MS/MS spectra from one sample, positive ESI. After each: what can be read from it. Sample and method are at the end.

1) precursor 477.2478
m/z=95.0854 i=24.4 ion=C7H11+
m/z=107.0854 i=27.5 ion=C8H11+
m/z=109.1013 i=24.0 ion=C8H13+
m/z=119.0854 i=21.5 ion=C9H11+
m/z=121.1010 i=100.0 ion=C9H13+
m/z=133.1010 i=34.0 ion=C10H13+
m/z=147.1166 i=31.2 ion=C11H15+
m/z=149.1326 i=17.2 ion=C11H17+
m/z=161.1326 i=21.4 ion=C12H17+
m/z=193.1221 i=21.1 ion=C12H17O2+
m/z=255.2104 i=50.4 ion=C19H27+
m/z=273.2205 i=18.5 ion=C19H29O+
m/z=301.2149 i=40.8 ion=C20H29O2+
m/z=319.2267 i=27.5 ion=C20H31O3+
Annotation: Ion formula C26H37O8+; adduct and structure open. Estimated probability 0.99. Eluted at 4.8 min.

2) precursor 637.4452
m/z=95.0854 i=3.2
m/z=109.1010 i=4.1 ion=C8H13+
m/z=121.1010 i=9.3 ion=C9H13+
m/z=133.1011 i=2.8
m/z=147.1169 i=3.7
m/z=165.1272 i=3.9
m/z=191.1432 i=2.8
m/z=193.1218 i=2.7
m/z=255.2103 i=15.7 ion=C19H27+
m/z=273.2207 i=29.6 ion=C19H29O+
m/z=283.2048 i=4.3 ion=C20H27O+
m/z=301.2152 i=18.3 ion=C20H29O2+
m/z=319.2262 i=100.0 ion=C20H31O3+
m/z=320.2296 i=8.5
Annotation: Ion formula C40H61O6+; adduct and structure open. Estimated probability 1.00. Eluted at 4.8 min.

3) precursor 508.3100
m/z=61.0400 i=14.3
m/z=67.0545 i=23.9 ion=C5H7+
m/z=81.0699 i=36.8 ion=C6H9+
m/z=95.0854 i=30.0 ion=C7H11+
m/z=97.1011 i=12.5 ion=C7H13+
m/z=109.1009 i=19.2 ion=C8H13+
m/z=121.1013 i=12.3 ion=C9H13+
m/z=123.1166 i=14.4 ion=C9H15+
m/z=125.0961 i=12.5 ion=C8H13O+
m/z=137.1324 i=12.3 ion=C10H17+
m/z=141.0179 i=12.3 ion=C6H5O4+
m/z=261.2210 i=16.4 ion=C18H29O+
m/z=279.2311 i=100.0 ion=C18H31O2+
m/z=297.2419 i=26.4 ion=C18H33O3+
Annotation: Ion C24H46NO10+, likely [M+NH4]+ of C24H42O10; structure open. Likely class: Fatty Acyls. Estimated probability 0.96. Eluted at 4.8 min.
Possible structures for C24H42O10 [M+NH4]+ (probability): 12-Hydroxy-13-O-glucuronoside-octadec-9Z-enoate, CCCCCC(O)C(CC=CCCCCCCCC(=O)O)OC1OC(C(=O)O)C(O)C(O)C1O 11%; 12-O-Glucuronoside-13-hydroxyoctadec-9Z-enoate, CCCCCC(OC1OC(C(=O)O)C(O)C(O)C1O)C(O)CC=CCCCCCCCC(=O)O 11%; 9-Hydroxy-10-O-glucuronoside-12Z-octadecenoate, CCCCCC=CCC(OC1OC(C(=O)O)C(O)C(O)C1O)C(O)CCCCCCCC(=O)O 6%; 10-Hydroxy-octadec-12Z-enoate-9-glucuronide, CCCCCC=CCC(O)C(CCCCCCCC(=O)O)OC1OC(C(=O)O)C(O)C(O)C1O 4%; something else 68%

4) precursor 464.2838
m/z=81.0699 i=39.0 ion=C6H9+
m/z=95.0854 i=36.8 ion=C7H11+
m/z=97.1009 i=30.6 ion=C7H13+
m/z=114.0662 i=26.9
m/z=121.1008 i=30.7 ion=C9H13+
m/z=126.0219 i=64.0
m/z=135.1164 i=28.3 ion=C10H15+
m/z=137.1325 i=27.3 ion=C10H17+
m/z=141.0179 i=59.7 ion=C6H5O4+
m/z=147.1168 i=35.6 ion=C11H15+
m/z=161.1322 i=31.4 ion=C12H17+
m/z=217.1953 i=87.2 ion=C16H25+
m/z=235.2057 i=100.0 ion=C16H27O+
m/z=253.2151 i=43.2 ion=C16H29O2+
Annotation: Ion C22H42NO9+, likely [M+NH4]+ of C22H38O9; structure open. Estimated probability 0.91. Eluted at 4.8 min.

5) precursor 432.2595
m/z=69.0701 i=56.5 ion=C5H9+
m/z=81.0699 i=100.0 ion=C6H9+
m/z=83.0492 i=51.4 ion=C5H7O+
m/z=93.0698 i=53.0 ion=C7H9+
m/z=95.0855 i=65.0 ion=C7H11+
m/z=105.0699 i=56.7 ion=C8H9+
m/z=107.0854 i=67.5 ion=C8H11+
m/z=109.1011 i=75.1 ion=C8H13+
m/z=119.0855 i=65.3 ion=C9H11+
m/z=121.1011 i=57.8 ion=C9H13+
m/z=123.1167 i=77.2 ion=C9H15+
m/z=133.1011 i=49.3 ion=C10H13+
m/z=147.1167 i=100.0 ion=C11H15+
m/z=203.1794 i=80.9 ion=C15H23+
Annotation: Ion C21H38NO8+, likely [M+NH4]+ of C21H34O8; structure open. Estimated probability 0.92. Eluted at 4.9 min.

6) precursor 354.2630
m/z=81.0702 i=8.4 ion=C6H9+
m/z=85.0284 i=100.0 ion=C4H5O2+
m/z=95.0852 i=17.6 ion=C7H11+
m/z=105.0699 i=5.0 ion=C8H9+
m/z=109.1010 i=6.4 ion=C8H13+
m/z=123.1165 i=5.7 ion=C9H15+
m/z=149.1326 i=5.2 ion=C11H17+
m/z=175.1477 i=4.9 ion=C13H19+
m/z=193.1580 i=4.5 ion=C13H21O+
m/z=285.1008 i=7.9
m/z=295.1898 i=21.8 ion=C17H27O4+ (loss of C3H9N)
m/z=303.1114 i=24.1
m/z=308.9006 i=5.0
m/z=354.2641 i=49.3 ion=precursor
Annotation: Ion formula C20H36NO4+; adduct and structure open. Likely class: Fatty Acyls. Estimated probability 1.00. Eluted at 4.9 min.

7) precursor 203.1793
m/z=69.0701 i=8.0 ion=C5H9+
m/z=81.0700 i=27.7 ion=C6H9+
m/z=93.0699 i=11.5 ion=C7H9+
m/z=95.0855 i=33.6 ion=C7H11+
m/z=105.0698 i=26.1 ion=C8H9+ (loss of C7H14)
m/z=107.0854 i=24.4 ion=C8H11+ (loss of C7H12)
m/z=109.1011 i=27.4 ion=C8H13+ (loss of C7H10)
m/z=114.1276 i=10.7
m/z=119.0855 i=19.9 ion=C9H11+ (loss of C6H12)
m/z=121.1012 i=15.4 ion=C9H13+ (loss of C6H10)
m/z=133.1011 i=23.7 ion=C10H13+ (loss of C5H10)
m/z=147.1167 i=58.3 ion=C11H15+ (loss of C4H8)
m/z=161.1325 i=20.0 ion=C12H17+ (loss of C3H6)
m/z=203.1794 i=100.0 ion=precursor
Annotation: Ion formula C15H23+; adduct and structure open. Estimated probability 1.00. Eluted at 4.9 min.

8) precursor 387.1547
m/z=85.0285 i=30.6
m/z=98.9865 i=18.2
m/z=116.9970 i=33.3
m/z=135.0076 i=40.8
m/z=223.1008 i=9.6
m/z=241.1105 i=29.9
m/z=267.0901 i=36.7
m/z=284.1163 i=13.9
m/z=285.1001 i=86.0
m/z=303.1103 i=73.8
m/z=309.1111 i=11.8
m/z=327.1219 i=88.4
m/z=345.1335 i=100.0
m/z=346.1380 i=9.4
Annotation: No confident match or formula. Eluted at 4.9 min.

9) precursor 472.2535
m/z=57.0703 i=6.3 ion=C4H9+
m/z=85.0285 i=5.3 ion=C4H5O2+
m/z=107.0490 i=78.7 ion=C7H7O+
m/z=113.0230 i=2.7
m/z=141.0182 i=2.9
m/z=149.0596 i=100.0 ion=C9H9O2+
m/z=150.0627 i=2.9
m/z=159.0286 i=2.0
m/z=167.0702 i=80.7 ion=C9H11O3+
m/z=168.0739 i=2.9
m/z=219.1739 i=8.3 ion=C15H23O+
m/z=223.1323 i=5.9 ion=C13H19O3+
m/z=296.2213 i=10.1 ion=C17H30NO3+
m/z=447.3449 i=5.5
Annotation: Ion C23H38NO9+, likely [M+NH4]+ of C23H34O9; structure open. Estimated probability 0.91. Eluted at 4.9 min.
Possible structures for C23H34O9 [M+NH4]+ (probability): CC(C)(C)c1cc(CCC(=O)OC2OC(C(=O)O)C(O)C(O)C2O)cc(C(C)(C)C)c1O (in silico) 19%; something else 81%

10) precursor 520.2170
m/z=66.9799 i=6.2
m/z=95.0850 i=8.5 ion=C7H11+
m/z=131.0490 i=6.9 ion=C9H7O+
m/z=137.0598 i=12.2 ion=C8H9O2+
m/z=141.0178 i=6.1 ion=C6H5O4+
m/z=151.0751 i=30.2 ion=C9H11O2+
m/z=162.2013 i=7.0
m/z=163.0750 i=11.1 ion=C10H11O2+
m/z=165.0686 i=7.2
m/z=177.0909 i=7.2 ion=C11H13O2+
m/z=188.0832 i=7.2
m/z=203.1063 i=41.4 ion=C13H15O2+
m/z=236.9855 i=6.4
m/z=327.1579 i=100.0 ion=C20H23O4+
Annotation: Ion C26H34NO10+, likely [M+NH4]+ of C26H30O10; structure open. Estimated probability 0.97. Eluted at 5.0 min.

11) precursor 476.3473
m/z=76.0394 i=100.0 ion=C2H6NO2+
m/z=81.0698 i=12.2 ion=C6H9+
m/z=85.0648 i=17.4 ion=C5H9O+
m/z=95.0853 i=11.3 ion=C7H11+
m/z=107.0854 i=9.3 ion=C8H11+
m/z=121.1013 i=6.9 ion=C9H13+
m/z=135.1164 i=13.0 ion=C10H15+
m/z=147.1166 i=6.5 ion=C11H15+
m/z=161.1326 i=8.7 ion=C12H17+
m/z=187.1481 i=6.5 ion=C14H19+
m/z=323.2729 i=43.1 ion=C24H35+
m/z=341.2844 i=22.2 ion=C24H37O+
m/z=416.3152 i=77.3 ion=C26H42NO3+ (loss of CH4N2O)
m/z=417.3189 i=8.4
Annotation: Ion C27H46N3O4+, likely [M+H]+ of C27H45N3O4; structure open. Likely class: Steroids and steroid derivatives. Estimated probability 0.96. Eluted at 5.0 min.
Possible structures for C27H45N3O4 [M+H]+ (probability): CC(CCC(=O)NCC(=O)O)C1CCC2C3CCC4CC(NC(N)=O)CCC4(C)C3CCC12C (in silico) 15%; something else 85%

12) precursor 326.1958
m/z=67.0545 i=13.5 ion=C5H7+
m/z=81.0699 i=23.3 ion=C6H9+
m/z=84.0443 i=34.6 ion=C4H6NO+
m/z=89.0597 i=11.2
m/z=91.0544 i=4.7 ion=C7H7+
m/z=93.0699 i=5.0 ion=C7H9+
m/z=95.0855 i=26.1 ion=C7H11+
m/z=102.0550 i=28.8 ion=C4H8NO2+
m/z=105.0693 i=4.6 ion=C8H9+
m/z=119.0857 i=15.1 ion=C9H11+
m/z=130.0498 i=100.0 ion=C5H8NO3+
m/z=148.0603 i=70.9 ion=C5H10NO4+
m/z=161.1323 i=16.1 ion=C12H17+
m/z=179.1422 i=6.0 ion=C12H19O+
Annotation: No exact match. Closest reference: 3-hydroxylauroyl glutamic acid, CCCCCCCCCC(O)CC(=O)NC(CCC(=O)O)C(=O)O ([M+H-H2O]+ 328.2118), shifted by -2.0157 (-H2). 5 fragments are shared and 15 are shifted. Ion formula C17H28NO5+. Eluted at 5.0 min.

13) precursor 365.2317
m/z=57.0702 i=14.0 ion=C4H9+
m/z=69.0701 i=100.0 ion=C5H9+
m/z=83.0856 i=35.8 ion=C6H11+
m/z=85.0284 i=16.4 ion=C4H5O2+
m/z=87.0439 i=21.0 ion=C4H7O2+
m/z=103.0387 i=75.5 ion=C4H7O3+
m/z=125.1324 i=54.2 ion=C9H17+
m/z=133.0646 i=19.8 ion=C9H9O+
m/z=135.0803 i=8.8 ion=C9H11O+
m/z=147.0806 i=16.6 ion=C10H11O+
m/z=149.0962 i=8.1 ion=C10H13O+
m/z=161.0958 i=17.0 ion=C11H13O+
m/z=175.1117 i=15.3 ion=C12H15O+
m/z=235.1329 i=19.0 ion=C14H19O3+
Annotation: Ion formula C21H33O5+; adduct and structure open. Estimated probability 0.99. Eluted at 5.0 min.

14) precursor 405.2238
m/z=88.0395 i=4.0
m/z=130.0499 i=5.9
m/z=387.2142 i=69.6 ion=C21H32NaO5+ (loss of H2O)
m/z=388.2169 i=5.2
m/z=405.2239 i=100.0 ion=precursor
Annotation: Ion formula C21H34NaO6+; adduct and structure open. Estimated probability 0.91. Eluted at 5.0 min.
Possible structures for C21H34O6 [M+Na]+ (probability): Bicycloalternarene A, CC(C)=CCCC(C)(O)C(O)CCC(C)(O)C1CC2=C(CCC(O)C2=O)O1 8%; Bicycloalternarene B, CC(=CCCC(C)(O)C1CC2=C(CCC(O)C2=O)O1)CCC(O)C(C)(C)O 5%; something else 87%

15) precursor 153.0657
m/z=56.9652 i=1.1
m/z=61.0400 i=1.6
m/z=68.0077 i=1.2
m/z=77.0129 i=4.5 ion=C4HN2+ (loss of C3H8O2)
m/z=86.0179 i=1.6
m/z=89.0230 i=1.0
m/z=100.0203 i=0.9
m/z=100.0285 i=1.9
m/z=110.0599 i=4.1 ion=C6H8NO+ (loss of HNCO)
m/z=122.0235 i=1.1 ion=C6H4NO2+ (loss of CH5N)
m/z=126.0547 i=3.4 ion=C6H8NO2+ (loss of HCN)
m/z=135.0550 i=0.8 ion=C7H7N2O+ (loss of H2O)
m/z=136.0391 i=3.3 ion=C7H6NO2+ (loss of NH3)
m/z=153.0657 i=100.0 ion=precursor
Annotation: Ion formula C7H9N2O2+; adduct and structure open. Estimated probability 1.00. Eluted at 5.1 min.

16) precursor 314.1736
m/z=69.0701 i=24.9 ion=C5H9+
m/z=81.0698 i=7.9 ion=C6H9+
m/z=85.0284 i=40.4 ion=C4H5O2+
m/z=86.0962 i=8.5 ion=C5H12N+
m/z=112.0755 i=80.0 ion=C6H10NO+
m/z=123.1165 i=12.1 ion=C9H15+
m/z=131.0489 i=12.4 ion=C9H7O+
m/z=141.0699 i=9.9 ion=C11H9+
m/z=149.0595 i=35.8 ion=C9H9O2+
m/z=169.0649 i=73.5 ion=C12H9O+
m/z=197.0597 i=25.3 ion=C13H9O2+
m/z=201.0914 i=11.2 ion=C13H13O2+
m/z=229.0861 i=100.0 ion=C14H13O3+ (loss of C5H11N)
m/z=314.1758 i=14.2 ion=precursor
Annotation: Ion formula C19H24NO3+; adduct and structure open. Likely class: Phenols. Estimated probability 1.00. Eluted at 5.1 min.

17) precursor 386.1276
m/z=73.0043 i=4.2
m/z=91.9264 i=5.8
m/z=95.0853 i=5.2 ion=C7H11+
m/z=109.1012 i=7.5 ion=C8H13+
m/z=122.0273 i=6.6 ion=C3H8NO2S+
m/z=123.1171 i=4.0 ion=C9H15+
m/z=156.0110 i=7.4 ion=C6H6NO2S+
m/z=229.1079 i=51.7 ion=C12H13N4O+
m/z=230.1156 i=23.5 ion=C12H14N4O+•
m/z=231.1240 i=33.2 ion=C12H15N4O+
m/z=325.2208 i=5.0
m/z=369.2432 i=8.4
m/z=386.1275 i=100.0 ion=precursor
Annotation: Ion C18H20N5O3S+, likely [M+H]+ of C18H19N5O3S; structure open. Estimated probability 0.92. Eluted at 5.1 min.

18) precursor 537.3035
m/z=123.1168 i=4.7 ion=C9H15+
m/z=325.9924 i=2.9
m/z=519.2938 i=27.2 ion=C27H44NaO8+ (loss of H2O)
m/z=520.2910 i=3.9
m/z=537.3026 i=100.0 ion=precursor
Annotation: Ion C27H46NaO9+, likely [M+Na]+ of C27H46O9; structure open. Another ion of the same compound would help confirm this. Estimated probability 0.91. Eluted at 5.1 min.

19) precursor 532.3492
m/z=69.0701 i=28.5 ion=C5H9+
m/z=83.0857 i=9.2 ion=C6H11+
m/z=87.0439 i=66.3 ion=C4H7O2+
m/z=89.0596 i=19.8 ion=C4H9O2+
m/z=103.0389 i=100.0 ion=C4H7O3+
m/z=125.1324 i=9.5 ion=C9H17+
m/z=131.0704 i=38.7 ion=C6H11O3+
m/z=133.0649 i=17.1 ion=C9H9O+
m/z=133.0856 i=8.7 ion=C6H13O3+
m/z=147.0801 i=7.2 ion=C10H11O+
m/z=161.0958 i=19.0 ion=C11H13O+
m/z=175.0967 i=6.5 ion=C8H15O4+
m/z=245.1899 i=8.3 ion=C17H25O+
m/z=289.2153 i=20.3 ion=C19H29O2+
Annotation: Ion C27H50NO9+, likely [M+NH4]+ of C27H46O9; structure open. Estimated probability 0.98. Eluted at 5.1 min.

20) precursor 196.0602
m/z=72.9372 i=2.6
m/z=113.9636 i=12.7
m/z=116.9969 i=3.4
m/z=121.0283 i=100.0 ion=C7H5O2+ (loss of C2H5NO2)
m/z=122.0314 i=3.0
m/z=131.9740 i=6.5
m/z=135.0076 i=4.8
Annotation: Ion formula C9H10NO4+; adduct and structure open. Estimated probability 1.00. Eluted at 5.2 min.

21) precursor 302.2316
m/z=57.0705 i=6.0 ion=C4H9+
m/z=69.0701 i=22.9 ion=C5H9+
m/z=85.0284 i=14.2 ion=C4H5O2+
m/z=86.0965 i=100.0 ion=C5H12N+
m/z=93.0700 i=5.9 ion=C7H9+
m/z=95.0851 i=7.1 ion=C7H11+
m/z=107.0852 i=5.6 ion=C8H11+
m/z=132.1017 i=74.5 ion=C6H14NO2+
m/z=135.1168 i=6.4 ion=C10H15+
m/z=221.9176 i=6.8
m/z=302.2318 i=10.2 ion=precursor
Annotation: Ion C16H32NO4+, likely [M+H]+ of C16H31NO4; structure open. Likely class: Carboxylic acids and derivatives. Estimated probability 0.98. Eluted at 5.2 min.

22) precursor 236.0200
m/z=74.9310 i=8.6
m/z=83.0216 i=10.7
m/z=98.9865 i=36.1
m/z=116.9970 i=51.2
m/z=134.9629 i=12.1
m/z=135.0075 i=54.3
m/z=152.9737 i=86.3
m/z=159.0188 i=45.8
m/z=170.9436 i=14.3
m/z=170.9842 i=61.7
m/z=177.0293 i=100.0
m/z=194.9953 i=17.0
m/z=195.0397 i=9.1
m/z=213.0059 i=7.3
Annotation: No annotation. Eluted at 5.3 min.

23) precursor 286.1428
m/z=69.0700 i=4.6 ion=C5H9+
m/z=84.0806 i=2.5 ion=C5H10N+ tetrahydropyridinium (piperidine type)
m/z=85.0285 i=6.1
m/z=86.0964 i=4.7 ion=C5H12N+
m/z=112.0754 i=5.9 ion=C6H10NO+
m/z=115.0543 i=2.1 ion=C9H7+
m/z=135.0442 i=17.5 ion=C8H7O2+
m/z=171.0437 i=4.9 ion=C11H7O2+
m/z=201.0544 i=100.0 ion=C12H9O3+ (loss of C5H11N)
m/z=202.0572 i=3.9
m/z=286.1432 i=61.6 ion=precursor
Annotation: [M+H]+ of Piperine (C17H19NO3); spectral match. O=C(C=CC=Cc1ccc2c(c1)OCO2)N1CCCCC1. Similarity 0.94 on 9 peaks. Eluted at 5.3 min.

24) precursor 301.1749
m/z=56.0218 i=3.2
m/z=61.0399 i=4.6
m/z=70.9279 i=3.6
m/z=81.0701 i=4.2 ion=C6H9+
m/z=85.0284 i=7.6 ion=C4H5O2+
m/z=89.0598 i=9.5 ion=C4H9O2+
m/z=95.0854 i=4.5 ion=C7H11+
m/z=110.0598 i=17.3 ion=C6H8NO+
m/z=138.0549 i=100.0 ion=C7H8NO2+
m/z=152.9726 i=4.5
m/z=169.1435 i=3.7
m/z=236.2669 i=3.9
m/z=283.1662 i=17.6
Annotation: Ion formula C14H25N2O5+; adduct and structure open. Estimated probability 0.98. Eluted at 5.3 min.

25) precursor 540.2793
m/z=205.1221 i=41.6 ion=C13H17O2+
m/z=206.1249 i=2.2
m/z=219.1378 i=42.9 ion=C14H19O2+
m/z=220.1409 i=2.7
m/z=231.1376 i=10.8 ion=C15H19O2+
m/z=245.1530 i=2.2
m/z=259.1686 i=5.1 ion=C17H23O2+
m/z=269.1894 i=3.7
m/z=301.2151 i=100.0 ion=C20H29O2+
m/z=302.2185 i=8.9
Annotation: Ion C27H42NO10+, likely [M+NH4]+ of C27H38O10; structure open. Likely class: Prenol lipids. Estimated probability 0.98. Eluted at 5.5 min.

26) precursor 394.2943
m/z=58.0655 i=5.4 ion=C3H8N+
m/z=60.0812 i=13.0 ion=C3H10N+
m/z=64.0241 i=5.7
m/z=81.0697 i=6.4 ion=C6H9+
m/z=85.0283 i=100.0 ion=C4H5O2+
m/z=91.9276 i=7.7
m/z=96.0265 i=6.3
m/z=149.0235 i=8.9 ion=C8H5O3+
m/z=198.9591 i=6.1
m/z=331.8808 i=7.4
m/z=394.2953 i=32.9 ion=precursor
Annotation: Ion formula C23H40NO4+; adduct and structure open. Likely class: Fatty Acyls. Estimated probability 1.00. Eluted at 5.6 min.

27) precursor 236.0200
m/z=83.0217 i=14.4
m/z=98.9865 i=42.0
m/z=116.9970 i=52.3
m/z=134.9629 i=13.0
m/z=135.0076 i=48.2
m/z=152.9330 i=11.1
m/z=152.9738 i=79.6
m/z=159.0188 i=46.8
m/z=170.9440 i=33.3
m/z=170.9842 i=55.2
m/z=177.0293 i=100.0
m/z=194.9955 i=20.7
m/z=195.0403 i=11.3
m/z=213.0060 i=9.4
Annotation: No confident match or formula. Eluted at 5.9 min.

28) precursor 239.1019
m/z=70.0654 i=47.0 ion=C4H8N+
m/z=89.0597 i=100.0 ion=C4H9O2+
m/z=98.9864 i=24.1
m/z=105.0335 i=36.4 ion=C7H5O+
m/z=114.0658 i=36.2
m/z=133.0858 i=32.3
m/z=134.0961 i=41.2 ion=C9H12N+
m/z=154.9708 i=28.4
m/z=161.0516 i=38.9
m/z=165.1024 i=30.5 ion=C9H13N2O+ (loss of C2H2O3)
m/z=172.9807 i=29.0
m/z=174.9385 i=23.8
m/z=177.0295 i=30.6 ion=C8H5N2O3+ (loss of C3H10O)
m/z=239.1011 i=28.0 ion=precursor
Annotation: Ion C11H15N2O4+, likely [M+H]+ of C11H14N2O4; structure open. Estimated probability 0.93. Eluted at 6.1 min.
Possible structures for C11H14N2O4 [M+H]+ (probability): O=C(O)C1CCC2C(=O)N3CCCC3C(=O)N12 (in silico) 5%; O=C1OC2(OC(=O)C3CCCN32)N2CCCC12 5%; something else 90%

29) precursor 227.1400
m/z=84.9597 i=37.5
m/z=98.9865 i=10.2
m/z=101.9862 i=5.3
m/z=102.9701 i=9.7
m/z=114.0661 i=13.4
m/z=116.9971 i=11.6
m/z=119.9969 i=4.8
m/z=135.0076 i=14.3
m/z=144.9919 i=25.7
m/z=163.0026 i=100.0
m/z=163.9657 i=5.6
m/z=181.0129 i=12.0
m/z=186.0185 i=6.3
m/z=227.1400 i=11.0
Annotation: No annotation. Eluted at 6.1 min.

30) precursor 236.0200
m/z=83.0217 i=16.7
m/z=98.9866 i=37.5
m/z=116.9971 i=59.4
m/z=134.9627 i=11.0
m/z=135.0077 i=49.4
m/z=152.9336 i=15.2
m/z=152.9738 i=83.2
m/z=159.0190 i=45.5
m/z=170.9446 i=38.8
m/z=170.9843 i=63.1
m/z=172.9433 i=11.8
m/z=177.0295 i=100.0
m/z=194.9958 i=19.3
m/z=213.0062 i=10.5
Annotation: No annotation. Eluted at 6.4 min.

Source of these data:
Organism or sample type: Homo sapiens
Acquired on: Q Exactive
Preparation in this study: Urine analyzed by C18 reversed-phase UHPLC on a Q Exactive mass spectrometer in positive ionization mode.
Clinical group: type 1 diabetes
Method: C18 RP-UHPLC positive mode, Q Exactive
Material: urine
Project: SEED Grants - - Urine
Keywords: GNPS, Urine, SEED Grants, Metabolomics
